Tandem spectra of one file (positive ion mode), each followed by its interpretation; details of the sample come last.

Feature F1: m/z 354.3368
81.0701   68 C6H9+
83.0858   85 C6H11+
85.1014   18 C6H13+
95.0161   19
95.0857   76 C7H11+
97.1014   100 C7H13+
107.0856   14 C8H11+
109.1015   37 C8H13+
111.1171   54 C8H15+
121.1012   28 C9H13+
123.1170   18 C9H15+
125.1330   25 C9H17+
133.1014   14
135.1173   17 C10H15+
147.1170   14
149.1329   16 C11H17+
155.1432   14
175.1483   13
301.2900   20
319.3003   39 C22H39O+ (loss of H2O + NH3)
337.3101   22 C22H41O2+ (loss of NH3)
354.3379   40 precursor
Call: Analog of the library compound (NCCCCCCCCCCCCCCCC(=O)C1CCCCC1); mass difference +15.9949, +O. That gives C22H43NO2 ([M+H]+). The formula is firmer than the structure. It comes off at 11.2 min.

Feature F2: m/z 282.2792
81.0702   29 C6H9+
83.0858   47 C6H11+
85.1012   11 C6H13+
93.0699   13 C7H9+
95.0857   31 C7H11+
97.0651   14 C6H9O+
97.1013   54 C7H13+
100.0756   23 C5H10NO+
107.0857   16 C8H11+
109.1012   21 C8H13+
111.0806   15 C7H11O+
111.1168   26 C8H15+
114.0918   17 C6H12NO+
121.1011   23 C9H13+
125.0963   10 C8H13O+
128.1070   10 C7H14NO+
135.1169   34 C10H15+
149.1327   23 C11H17+
163.1485   9
247.2424   33 C18H31+ (loss of H2O + NH3)
265.2531   32 C18H33O+ (loss of NH3)
282.2793   100 precursor
Call: The ion is C18H36NO+. Likely class: Fatty Acyls. It comes off at 11.3 min.

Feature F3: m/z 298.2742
85.1014   1 C6H13+
87.0441   2 C4H7O2+
102.0551   12 C4H8NO2+
257.2665   1
272.8025   1
298.2745   100 precursor
Call: The ion is C18H36NO2+. It comes off at 11.3 min.

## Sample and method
Source given for the study: environmental samples
Acquired on: Q Exactive
Preparation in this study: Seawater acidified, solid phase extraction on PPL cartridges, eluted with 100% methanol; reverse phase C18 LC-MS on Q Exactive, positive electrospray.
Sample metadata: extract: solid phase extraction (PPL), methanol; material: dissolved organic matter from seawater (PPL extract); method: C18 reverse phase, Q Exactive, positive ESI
Dataset: Lab ETNP 2017 and 2018
Accession: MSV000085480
